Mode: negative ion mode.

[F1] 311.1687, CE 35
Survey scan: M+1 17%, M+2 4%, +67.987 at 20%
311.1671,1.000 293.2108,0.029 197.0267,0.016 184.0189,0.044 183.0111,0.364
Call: Ion formula C17H27O3S-; adduct and structure open. It comes off at 10.0 min.
Assigned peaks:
  m/z 311.1671 C17H27O3S- precursor
  m/z 197.0267 C9H9O3S-
  m/z 184.0189 C8H8O3S-•
  m/z 183.0111 C8H7O3S-

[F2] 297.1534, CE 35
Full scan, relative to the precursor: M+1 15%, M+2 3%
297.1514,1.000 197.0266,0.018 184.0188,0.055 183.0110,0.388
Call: Likely formula C16H26O3S ([M-H]-, ion C16H25O3S-). Likely class: Benzene and substituted derivatives. It comes off at 10.1 min.
Candidates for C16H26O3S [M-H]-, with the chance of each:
  4-decan-3-ylbenzenesulfonic acid, CCCCCCCC(CC)c1ccc(S(=O)(=O)O)cc1, p=19%
  4-decan-2-ylbenzenesulfonic acid, CCCCCCCCC(C)c1ccc(S(=O)(=O)O)cc1, p=7%
  4-decylbenzenesulfonic acid, CCCCCCCCCCc1ccc(S(=O)(=O)O)cc1, p=5%
  4-decan-5-ylbenzenesulfonic acid, CCCCCC(CCCC)c1ccc(S(=O)(=O)O)cc1, p=4%
  C10-LAS, CCCCCCC(CCC)c1ccc(S(=O)(=O)O)cc1, p=4%
  other, p=61%
Assigned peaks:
  m/z 297.1514 C16H25O3S- precursor
  m/z 197.0266 C9H9O3S-
  m/z 184.0188 C8H8O3S-•
  m/z 183.0110 C8H7O3S-

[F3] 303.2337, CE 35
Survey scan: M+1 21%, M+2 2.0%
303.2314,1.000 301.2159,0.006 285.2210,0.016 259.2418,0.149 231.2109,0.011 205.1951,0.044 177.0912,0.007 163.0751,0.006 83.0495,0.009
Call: C20H32O2, [M-H]-: FA 20:4 or an isomer (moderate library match). It comes off at 10.0 min.
Assigned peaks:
  m/z 303.2314 C20H31O2- precursor
  m/z 285.2210 C20H29O- loss of H2O
  m/z 259.2418 C19H31- loss of CO2
  m/z 231.2109 C17H27- loss of C3H4O2
  m/z 205.1951 C15H25- loss of C5H6O2
  m/z 177.0912 C11H13O2-
  m/z 163.0751 C10H11O2-
  m/z 83.0495 C5H7O-

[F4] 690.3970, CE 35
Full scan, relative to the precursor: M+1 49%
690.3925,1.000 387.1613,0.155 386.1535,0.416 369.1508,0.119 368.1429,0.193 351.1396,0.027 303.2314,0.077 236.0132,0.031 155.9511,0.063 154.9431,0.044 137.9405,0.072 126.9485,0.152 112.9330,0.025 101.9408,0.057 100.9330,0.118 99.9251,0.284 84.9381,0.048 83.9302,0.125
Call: Unknown. It comes off at 10.0 min.

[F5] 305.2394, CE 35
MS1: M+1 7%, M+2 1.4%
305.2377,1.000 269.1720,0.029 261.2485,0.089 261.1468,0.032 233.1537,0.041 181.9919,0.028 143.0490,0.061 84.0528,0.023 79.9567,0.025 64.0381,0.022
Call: No confident match or formula. It comes off at 10.1 min.

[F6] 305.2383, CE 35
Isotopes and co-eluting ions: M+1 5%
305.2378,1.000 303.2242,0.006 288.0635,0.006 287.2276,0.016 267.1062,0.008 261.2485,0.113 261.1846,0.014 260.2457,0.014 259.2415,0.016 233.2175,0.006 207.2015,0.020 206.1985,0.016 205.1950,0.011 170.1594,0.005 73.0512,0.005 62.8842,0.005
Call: Unknown. It comes off at 10.0 min.

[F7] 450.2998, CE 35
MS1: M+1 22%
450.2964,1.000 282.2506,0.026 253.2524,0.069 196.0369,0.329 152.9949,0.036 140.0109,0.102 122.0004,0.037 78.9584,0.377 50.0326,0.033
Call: Ion formula C22H45NO6P-; adduct and structure open. Likely class: Glycerophospholipids. It comes off at 10.1 min.
Assigned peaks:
  m/z 450.2964 C22H45NO6P- precursor
  m/z 253.2524 C17H33O-
  m/z 196.0369 C5H11NO5P-
  m/z 152.9949 C3H6O5P-
  m/z 140.0109 C2H7NO4P-
  m/z 122.0004 C2H5NO3P-
  m/z 78.9584 O3P-

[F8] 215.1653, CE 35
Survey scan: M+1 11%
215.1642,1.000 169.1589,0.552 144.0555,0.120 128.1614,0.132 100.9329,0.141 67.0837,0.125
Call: Ion formula C12H23O3-; adduct and structure open. It comes off at 10.1 min.
Assigned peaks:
  m/z 215.1642 C12H23O3- precursor
  m/z 169.1589 C11H21O- loss of CH2O2

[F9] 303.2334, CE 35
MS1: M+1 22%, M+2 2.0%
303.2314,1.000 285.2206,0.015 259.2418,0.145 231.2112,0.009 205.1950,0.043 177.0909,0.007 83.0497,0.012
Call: Ion formula C20H31O2-; adduct and structure open. Possibly formed in the source. It comes off at 10.1 min.
Assigned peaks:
  m/z 303.2314 C20H31O2- precursor
  m/z 285.2206 C20H29O- loss of H2O
  m/z 259.2418 C19H31- loss of CO2
  m/z 231.2112 C17H27- loss of C3H4O2
  m/z 205.1950 C15H25- loss of C5H6O2
  m/z 177.0909 C11H13O2-
  m/z 83.0497 C5H7O-

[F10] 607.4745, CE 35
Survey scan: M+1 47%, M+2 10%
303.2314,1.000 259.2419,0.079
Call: Ion formula C40H63O4-; adduct and structure open. Likely class: Fatty Acyls. It comes off at 10.1 min.
Assigned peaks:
  m/z 303.2314 C20H31O2-
  m/z 259.2419 C19H31-

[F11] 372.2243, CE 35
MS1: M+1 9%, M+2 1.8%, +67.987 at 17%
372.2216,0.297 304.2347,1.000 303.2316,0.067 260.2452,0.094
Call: Not annotated. It comes off at 10.0 min.

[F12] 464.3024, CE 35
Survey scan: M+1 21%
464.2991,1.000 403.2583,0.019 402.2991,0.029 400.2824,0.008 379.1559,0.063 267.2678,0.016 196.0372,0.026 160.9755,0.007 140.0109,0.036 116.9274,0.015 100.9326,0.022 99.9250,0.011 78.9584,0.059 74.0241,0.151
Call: [M-H]- of C26H43NO6: glycocholic acid, CC(CCC(=O)NCC(=O)O)C1CCC2C3C(O)CC4CC(O)CCC4(C)C3CC(O)C12C, or an isomer much like it. It comes off at 10.1 min.
Candidates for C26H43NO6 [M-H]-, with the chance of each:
  glycocholic acid, CC(CCC(=O)NCC(=O)O)C1CCC2C3C(O)CC4CC(O)CCC4(C)C3CC(O)C12C, p=12%
  CC(CCC(=O)NCC(=O)O)C1CCC2C3CC(O)C4CC(O)CCC4(C)C3CC(O)C12C, p=12%
  CC(CCC(=O)NCC(=O)O)C1CCC2C3(O)CCC4CC(O)CCC4(C)C3CC(O)C12C, p=10%
  glycohyocholic acid, CC(CCC(=O)NCC(=O)O)C1CCC2C3C(O)C(O)C4CC(O)CCC4(C)C3CCC12C, p=9%
  CC(CCC(=O)NCC(=O)O)C1CCC2C3C(O)CC4CC(O)CCC4(C)C3CC(C)C12O, p=6%
  other, p=51%
Assigned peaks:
  m/z 464.2991 C26H42NO6- precursor
  m/z 402.2991 C25H40NO3- loss of CH2O3
  m/z 400.2824 C25H38NO3- loss of CH2O2 + H2O
  m/z 267.2678 C18H35O-
  m/z 196.0372 C9H8O5-•
  m/z 140.0109 C6H4O4-•
  m/z 74.0241 C2H4NO2-

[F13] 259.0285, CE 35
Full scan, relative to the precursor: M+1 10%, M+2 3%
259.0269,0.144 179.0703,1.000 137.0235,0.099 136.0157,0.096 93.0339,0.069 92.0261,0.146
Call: Ion formula C10H11O6S-; adduct and structure open. It comes off at 10.0 min.
Assigned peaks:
  m/z 259.0269 C10H11O6S- precursor
  m/z 179.0703 C10H11O3- loss of SO3
  m/z 137.0235 C7H5O3-
  m/z 93.0339 C6H5O-
  m/z 92.0261 C6H4O-•

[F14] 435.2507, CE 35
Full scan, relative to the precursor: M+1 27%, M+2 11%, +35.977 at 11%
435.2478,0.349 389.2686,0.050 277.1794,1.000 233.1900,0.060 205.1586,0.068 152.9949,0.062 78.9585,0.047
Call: Likely formula C23H36N2O6 ([M-H]-, ion C23H35N2O6-). Likely class: Carboxylic acids and derivatives. It comes off at 10.1 min.
Candidates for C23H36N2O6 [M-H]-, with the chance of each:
  CC(C)(C)c1cc(CCC(=O)OCCNC(=O)C(=O)NCCO)cc(C(C)(C)C)c1O (in silico), p=21%
  other, p=79%
Assigned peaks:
  m/z 435.2478 C23H35N2O6- precursor
  m/z 277.1794 C17H25O3-
  m/z 233.1900 C16H25O-
  m/z 205.1586 C14H21O-

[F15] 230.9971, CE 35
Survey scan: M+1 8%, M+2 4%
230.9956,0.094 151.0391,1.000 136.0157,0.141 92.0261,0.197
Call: Likely formula C8H8O6S ([M-H]-, ion C8H7O6S-). It comes off at 10.0 min.
Candidates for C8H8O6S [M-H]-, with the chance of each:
  methyl-4-hydroxybenzoate O-sulfate, COC(=O)c1ccc(OS(=O)(=O)O)cc1, p=49%
  Vanillin-4-sulfate, COc1cc(C=O)ccc1OS(=O)(=O)O, p=4%
  COC(=O)c1cccc(OS(=O)(=O)O)c1 (in silico), p=3%
  other, p=44%
Assigned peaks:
  m/z 230.9956 C8H7O6S- precursor
  m/z 151.0391 C8H7O3- loss of SO3
  m/z 136.0157 C7H4O3-•
  m/z 92.0261 C6H4O-•

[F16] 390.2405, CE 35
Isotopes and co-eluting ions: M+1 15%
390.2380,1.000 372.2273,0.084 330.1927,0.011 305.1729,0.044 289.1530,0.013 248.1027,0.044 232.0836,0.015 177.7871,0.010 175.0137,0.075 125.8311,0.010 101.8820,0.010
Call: Likely formula C21H33N3O4 ([M-H]-, ion C21H32N3O4-). It comes off at 10.0 min.
Candidates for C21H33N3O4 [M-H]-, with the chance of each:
  CC(C)(C)C(=O)Nc1cc(NC(=O)C(C)(C)C)c(O)c(NC(=O)C(C)(C)C)c1 (in silico), p=14%
  CC(C)(C)NC(=O)c1cc(NC(=O)C(C)(C)C)c(O)c(NC(=O)C(C)(C)C)c1, p=6%
  CC(C)(C)NC(=O)c1cc(NC(=O)C(C)(C)C)cc(NC(=O)C(C)(C)C)c1O, p=3%
  other, p=77%
Assigned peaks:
  m/z 390.2380 C21H32N3O4- precursor
  m/z 372.2273 C21H30N3O3- loss of H2O
  m/z 330.1927 C19H26N2O3-•
  m/z 305.1729 C16H23N3O3-•
  m/z 289.1530 C16H21N2O3-
  m/z 248.1027 C12H14N3O3-
  m/z 232.0836 C12H12N2O3-•

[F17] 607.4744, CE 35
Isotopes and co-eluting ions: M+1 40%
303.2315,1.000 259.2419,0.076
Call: Ion formula C40H63O4-; adduct and structure open. Likely class: Fatty Acyls. It comes off at 10.0 min.
Assigned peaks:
  m/z 303.2315 C20H31O2-
  m/z 259.2419 C19H31-

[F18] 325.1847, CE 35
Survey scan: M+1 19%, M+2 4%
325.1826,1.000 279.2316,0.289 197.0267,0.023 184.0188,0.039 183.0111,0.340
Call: Likely formula C18H30O3S ([M-H]-, ion C18H29O3S-). Likely class: Benzene and substituted derivatives. It comes off at 10.0 min.
Candidates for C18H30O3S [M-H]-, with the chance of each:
  4-dodecan-3-ylbenzenesulfonic acid, CCCCCCCCCC(CC)c1ccc(S(=O)(=O)O)cc1, p=19%
  4-dodecan-2-ylbenzenesulfonic acid, CCCCCCCCCCC(C)c1ccc(S(=O)(=O)O)cc1, p=7%
  Dodecylbenzenesulfonic acid, CCCCCCCCCCCCc1ccc(S(=O)(=O)O)cc1, p=6%
  other, p=68%
Assigned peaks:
  m/z 325.1826 C18H29O3S- precursor
  m/z 197.0267 C9H9O3S-
  m/z 184.0188 C8H8O3S-•
  m/z 183.0111 C8H7O3S-

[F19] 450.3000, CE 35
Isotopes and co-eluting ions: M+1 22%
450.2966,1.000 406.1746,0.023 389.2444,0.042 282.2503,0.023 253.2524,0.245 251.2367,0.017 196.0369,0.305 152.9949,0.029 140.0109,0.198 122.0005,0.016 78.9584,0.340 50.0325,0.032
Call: Ion formula C22H45NO6P-; adduct and structure open. Likely class: Glycerophospholipids. It comes off at 10.0 min.
Assigned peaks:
  m/z 450.2966 C22H45NO6P- precursor
  m/z 389.2444 C20H38O5P- loss of C2H7NO
  m/z 253.2524 C17H33O-
  m/z 251.2367 C17H31O-
  m/z 196.0369 C5H11NO5P-
  m/z 152.9949 C3H6O5P-
  m/z 140.0109 C2H7NO4P-
  m/z 122.0005 C2H5NO3P-
  m/z 78.9584 O3P-

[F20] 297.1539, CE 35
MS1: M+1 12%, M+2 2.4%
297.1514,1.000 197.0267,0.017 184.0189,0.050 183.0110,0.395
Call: Likely formula C16H26O3S ([M-H]-, ion C16H25O3S-). It comes off at 9.9 min.
Candidates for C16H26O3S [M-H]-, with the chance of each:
  4-decan-3-ylbenzenesulfonic acid, CCCCCCCC(CC)c1ccc(S(=O)(=O)O)cc1, p=19%
  4-decan-2-ylbenzenesulfonic acid, CCCCCCCCC(C)c1ccc(S(=O)(=O)O)cc1, p=7%
  4-decylbenzenesulfonic acid, CCCCCCCCCCc1ccc(S(=O)(=O)O)cc1, p=5%
  4-decan-5-ylbenzenesulfonic acid, CCCCCC(CCCC)c1ccc(S(=O)(=O)O)cc1, p=4%
  C10-LAS, CCCCCCC(CCC)c1ccc(S(=O)(=O)O)cc1, p=4%
  other, p=61%
Assigned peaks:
  m/z 297.1514 C16H25O3S- precursor
  m/z 197.0267 C9H9O3S-
  m/z 184.0189 C8H8O3S-•
  m/z 183.0110 C8H7O3S-

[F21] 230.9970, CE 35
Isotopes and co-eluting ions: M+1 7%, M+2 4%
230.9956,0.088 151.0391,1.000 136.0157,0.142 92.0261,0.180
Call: Likely formula C8H8O6S ([M-H]-, ion C8H7O6S-). It comes off at 10.1 min.
Candidates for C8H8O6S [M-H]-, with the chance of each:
  methyl-4-hydroxybenzoate O-sulfate, COC(=O)c1ccc(OS(=O)(=O)O)cc1, p=49%
  Vanillin-4-sulfate, COc1cc(C=O)ccc1OS(=O)(=O)O, p=4%
  COC(=O)c1cccc(OS(=O)(=O)O)c1 (in silico), p=3%
  other, p=44%
Assigned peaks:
  m/z 230.9956 C8H7O6S- precursor
  m/z 151.0391 C8H7O3- loss of SO3
  m/z 136.0157 C7H4O3-•
  m/z 92.0261 C6H4O-•

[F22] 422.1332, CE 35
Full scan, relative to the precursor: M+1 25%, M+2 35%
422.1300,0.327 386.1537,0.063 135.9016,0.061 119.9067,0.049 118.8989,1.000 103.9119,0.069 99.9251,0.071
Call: No confident match or formula. It comes off at 10.0 min.

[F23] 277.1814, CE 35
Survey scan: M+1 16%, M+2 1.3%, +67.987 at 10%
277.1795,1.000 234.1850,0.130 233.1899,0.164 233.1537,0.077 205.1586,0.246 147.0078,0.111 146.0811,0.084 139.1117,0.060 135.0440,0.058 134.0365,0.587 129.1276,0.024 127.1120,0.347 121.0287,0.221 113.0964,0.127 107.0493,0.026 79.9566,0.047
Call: Ion formula C17H25O3-; adduct and structure open. It comes off at 10.1 min.
Assigned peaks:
  m/z 277.1795 C17H25O3- precursor
  m/z 233.1899 C16H25O- loss of CO2
  m/z 233.1537 C15H21O2- loss of C2H4O
  m/z 205.1586 C14H21O- loss of C3H4O2
  m/z 139.1117 C9H15O-
  m/z 135.0440 C8H7O2-
  m/z 134.0365 C8H6O2-•
  m/z 129.1276 C8H17O-
  m/z 127.1120 C8H15O-
  m/z 121.0287 C7H5O2-
  m/z 113.0964 C7H13O-
  m/z 107.0493 C7H7O-

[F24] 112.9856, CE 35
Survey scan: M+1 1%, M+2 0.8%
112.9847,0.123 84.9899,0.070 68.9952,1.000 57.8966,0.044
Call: Likely formula C2HF3O2 ([M-H]-, ion C2F3O2-). It comes off at 10.0 min.
Candidates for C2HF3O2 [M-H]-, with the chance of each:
  Trifluoroacetic acid, O=C(O)C(F)(F)F, p=49%
  2,2-difluoro-2-hydroxyacetyl fluoride, O=C(F)C(O)(F)F, p=16%
  difluoromethyl carbonofluoridate, O=C(F)OC(F)F, p=4%
  other, p=31%
Assigned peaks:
  m/z 112.9847 C2F3O2- precursor
  m/z 84.9899 CF3O- loss of CO
  m/z 68.9952 CF3- loss of CO2

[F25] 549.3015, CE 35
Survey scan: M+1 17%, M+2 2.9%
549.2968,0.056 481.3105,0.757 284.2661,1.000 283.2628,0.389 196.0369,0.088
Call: Unknown. It comes off at 10.0 min.

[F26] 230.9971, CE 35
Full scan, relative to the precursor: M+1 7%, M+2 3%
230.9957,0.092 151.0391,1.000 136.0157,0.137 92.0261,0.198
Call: Likely formula C8H8O6S ([M-H]-, ion C8H7O6S-). It comes off at 10.1 min.
Candidates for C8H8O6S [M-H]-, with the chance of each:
  methyl-4-hydroxybenzoate O-sulfate, COC(=O)c1ccc(OS(=O)(=O)O)cc1, p=49%
  Vanillin-4-sulfate, COc1cc(C=O)ccc1OS(=O)(=O)O, p=4%
  COC(=O)c1cccc(OS(=O)(=O)O)c1 (in silico), p=3%
  other, p=44%
Assigned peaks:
  m/z 230.9957 C8H7O6S- precursor
  m/z 151.0391 C8H7O3- loss of SO3
  m/z 136.0157 C7H4O3-•
  m/z 92.0261 C6H4O-•

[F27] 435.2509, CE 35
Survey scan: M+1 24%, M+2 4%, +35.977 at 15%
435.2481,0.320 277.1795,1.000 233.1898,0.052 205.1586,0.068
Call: Likely formula C23H36N2O6 ([M-H]-, ion C23H35N2O6-). It comes off at 10.0 min.
Candidates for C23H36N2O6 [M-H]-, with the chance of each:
  CC(C)(C)c1cc(CCC(=O)OCCNC(=O)C(=O)NCCO)cc(C(C)(C)C)c1O (in silico), p=21%
  other, p=79%
Assigned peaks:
  m/z 435.2481 C23H35N2O6- precursor
  m/z 277.1795 C17H25O3-
  m/z 233.1898 C16H25O-
  m/z 205.1586 C14H21O-

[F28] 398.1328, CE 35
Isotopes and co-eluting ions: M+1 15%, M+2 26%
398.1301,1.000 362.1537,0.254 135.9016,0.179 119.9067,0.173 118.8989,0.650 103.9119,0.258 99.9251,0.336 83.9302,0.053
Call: No confident match or formula. It comes off at 10.1 min.

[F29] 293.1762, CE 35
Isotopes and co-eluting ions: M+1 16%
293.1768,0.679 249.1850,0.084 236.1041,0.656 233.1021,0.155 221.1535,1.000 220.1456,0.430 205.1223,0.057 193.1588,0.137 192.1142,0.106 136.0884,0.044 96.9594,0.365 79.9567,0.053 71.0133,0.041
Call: No annotation. It comes off at 10.0 min.

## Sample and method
Organism or sample type: Homo sapiens
MS platform: Thermo Fusion Tribrid Orbitrap
Study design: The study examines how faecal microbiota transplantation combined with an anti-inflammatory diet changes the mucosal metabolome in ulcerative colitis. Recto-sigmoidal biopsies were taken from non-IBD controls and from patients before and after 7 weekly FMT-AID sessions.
This injection: clinical group: non-IBD control; material: colon biopsy; treatment: none (non-IBD control); factor: Control; sample source: Biopsy
Project: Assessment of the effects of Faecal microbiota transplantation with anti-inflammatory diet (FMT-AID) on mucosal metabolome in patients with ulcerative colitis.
